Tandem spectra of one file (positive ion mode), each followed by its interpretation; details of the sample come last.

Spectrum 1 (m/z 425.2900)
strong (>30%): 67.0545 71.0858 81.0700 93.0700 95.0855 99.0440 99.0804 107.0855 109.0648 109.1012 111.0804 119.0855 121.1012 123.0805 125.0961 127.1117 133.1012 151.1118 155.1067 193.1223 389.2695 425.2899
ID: The ion is C24H41O6+. Confidence 0.93. Retention time: 4.0 min.
Peak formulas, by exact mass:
- 67.0545: C5H7+
- 71.0858: C5H11+
- 81.0700: C6H9+
- 93.0700: C7H9+
- 95.0855: C7H11+
- 99.0440: C5H7O2+
- 99.0804: C6H11O+
- 107.0855: C8H11+
- 109.0648: C7H9O+
- 109.1012: C8H13+
- 111.0804: C7H11O+
- 119.0855: C9H11+
- 127.1117: C8H15O+
- 151.1118: C10H15O+
- 155.1067: C9H15O2+
- 193.1223: C12H17O2+
- 389.2695: C24H37O4+ (loss of 2 H2O)
- 425.2899: C24H41O6+ precursor

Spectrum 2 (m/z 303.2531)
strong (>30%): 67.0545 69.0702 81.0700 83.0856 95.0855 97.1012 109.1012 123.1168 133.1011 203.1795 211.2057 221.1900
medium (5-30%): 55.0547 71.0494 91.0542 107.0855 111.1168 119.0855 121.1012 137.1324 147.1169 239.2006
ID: Likely formula C17H34O4 ([M+H]+, ion C17H35O4+). Class: Fatty Acyls. Confidence 0.98. Retention time: 4.1 min.
Peak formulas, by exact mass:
- 55.0547: C4H7+
- 67.0545: C5H7+
- 69.0702: C5H9+
- 71.0494: C4H7O+
- 81.0700: C6H9+
- 83.0856: C6H11+
- 91.0542: C7H7+
- 95.0855: C7H11+
- 97.1012: C7H13+
- 107.0855: C8H11+
- 109.1012: C8H13+
- 111.1168: C8H15+
- 119.0855: C9H11+
- 123.1168: C9H15+
- 137.1324: C10H17+
- 147.1169: C11H15+
- 203.1795: C15H23+
- 211.2057: C14H27O+ (loss of C3H8O3)
- 221.1900: C15H25O+ (loss of C2H10O3)
- 239.2006: C15H27O2+ (loss of C2H8O2)

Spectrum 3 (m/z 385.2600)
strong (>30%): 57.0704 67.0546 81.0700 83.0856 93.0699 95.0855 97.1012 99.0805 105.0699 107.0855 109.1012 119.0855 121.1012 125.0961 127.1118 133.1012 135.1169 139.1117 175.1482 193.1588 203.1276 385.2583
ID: Ion formula probably C21H37O6+. Confidence 0.67. Retention time: 4.0 min.
Peak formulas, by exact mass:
- 57.0704: C4H9+
- 67.0546: C5H7+
- 81.0700: C6H9+
- 83.0856: C6H11+
- 93.0699: C7H9+
- 95.0855: C7H11+
- 97.1012: C7H13+
- 99.0805: C6H11O+
- 105.0699: C8H9+
- 107.0855: C8H11+
- 109.1012: C8H13+
- 119.0855: C9H11+
- 127.1118: C8H15O+
- 135.1169: C10H15+
- 139.1117: C9H15O+
- 175.1482: C13H19+
- 193.1588: C13H21O+
- 203.1276: C10H19O4+
- 385.2583: C21H37O6+ precursor

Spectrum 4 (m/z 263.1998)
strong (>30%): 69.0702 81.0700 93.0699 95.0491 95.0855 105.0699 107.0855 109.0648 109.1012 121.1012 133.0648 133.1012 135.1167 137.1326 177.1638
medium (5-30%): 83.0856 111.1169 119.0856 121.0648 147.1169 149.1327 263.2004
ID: The ion is C17H27O2+. Confidence 1.00. Retention time: 4.1 min.
Peak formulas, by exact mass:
- 69.0702: C5H9+
- 81.0700: C6H9+
- 83.0856: C6H11+
- 93.0699: C7H9+
- 95.0491: C6H7O+
- 95.0855: C7H11+
- 105.0699: C8H9+
- 107.0855: C8H11+
- 109.0648: C7H9O+
- 109.1012: C8H13+
- 111.1169: C8H15+
- 119.0856: C9H11+
- 121.0648: C8H9O+
- 133.0648: C9H9O+
- 135.1167: C10H15+
- 137.1326: C10H17+
- 147.1169: C11H15+
- 149.1327: C11H17+
- 177.1638: C13H21+ (loss of C4H6O2)
- 263.2004: C17H27O2+ precursor

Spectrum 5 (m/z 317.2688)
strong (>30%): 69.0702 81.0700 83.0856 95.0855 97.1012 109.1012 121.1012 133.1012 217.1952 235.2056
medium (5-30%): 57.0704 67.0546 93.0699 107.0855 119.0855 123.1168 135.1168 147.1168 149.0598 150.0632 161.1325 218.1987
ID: Likely formula C18H36O4 ([M+H]+, ion C18H37O4+). Class: Fatty Acyls. Confidence 0.99. Retention time: 4.0 min.
Peak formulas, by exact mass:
- 57.0704: C4H9+
- 67.0546: C5H7+
- 69.0702: C5H9+
- 81.0700: C6H9+
- 83.0856: C6H11+
- 93.0699: C7H9+
- 95.0855: C7H11+
- 97.1012: C7H13+
- 107.0855: C8H11+
- 109.1012: C8H13+
- 119.0855: C9H11+
- 123.1168: C9H15+
- 135.1168: C10H15+
- 147.1168: C11H15+
- 161.1325: C12H17+
- 217.1952: C16H25+
- 235.2056: C16H27O+ (loss of C2H10O3)

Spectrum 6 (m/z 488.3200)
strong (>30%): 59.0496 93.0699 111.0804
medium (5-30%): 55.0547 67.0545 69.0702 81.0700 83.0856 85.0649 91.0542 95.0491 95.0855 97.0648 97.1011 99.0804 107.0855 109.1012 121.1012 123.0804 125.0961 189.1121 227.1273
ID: Ion C25H46NO8+; neutral C25H42O8, RDBE 5; structure open. Retention time: 4.0 min.
Peak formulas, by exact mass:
- 55.0547: C4H7+
- 59.0496: C3H7O+
- 67.0545: C5H7+
- 69.0702: C5H9+
- 81.0700: C6H9+
- 83.0856: C6H11+
- 85.0649: C5H9O+
- 91.0542: C7H7+
- 93.0699: C7H9+
- 95.0491: C6H7O+
- 95.0855: C7H11+
- 97.0648: C6H9O+
- 97.1011: C7H13+
- 99.0804: C6H11O+
- 107.0855: C8H11+
- 109.1012: C8H13+
- 111.0804: C7H11O+
- 189.1121: C9H17O4+
- 227.1273: C12H19O4+

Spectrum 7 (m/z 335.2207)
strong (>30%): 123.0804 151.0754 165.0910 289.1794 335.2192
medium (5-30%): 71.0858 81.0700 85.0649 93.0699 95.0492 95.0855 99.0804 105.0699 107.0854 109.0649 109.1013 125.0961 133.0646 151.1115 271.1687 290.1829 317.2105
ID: No annotation. Retention time: 4.0 min.

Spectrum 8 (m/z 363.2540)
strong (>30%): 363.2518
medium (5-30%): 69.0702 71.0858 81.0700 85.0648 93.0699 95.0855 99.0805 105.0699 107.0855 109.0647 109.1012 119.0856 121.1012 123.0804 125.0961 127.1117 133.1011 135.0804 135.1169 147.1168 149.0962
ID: The ion is C22H35O4+. Class: Prenol lipids. Confidence 1.00. Retention time: 4.1 min.
Peak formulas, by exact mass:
- 69.0702: C5H9+
- 71.0858: C5H11+
- 81.0700: C6H9+
- 85.0648: C5H9O+
- 93.0699: C7H9+
- 95.0855: C7H11+
- 99.0805: C6H11O+
- 105.0699: C8H9+
- 107.0855: C8H11+
- 109.0647: C7H9O+
- 109.1012: C8H13+
- 119.0856: C9H11+
- 127.1117: C8H15O+
- 135.1169: C10H15+
- 147.1168: C11H15+
- 363.2518: C22H35O4+ precursor

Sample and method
Species: Homo sapiens
Acquired on: Q Exactive
Run details: material: oral cavity swab; extract: ethanol-water (9:1); time: day 5; method: C18 reverse phase, positive ESI, Q Exactive
Keywords: SEED, untargeted metabolomics, fecal
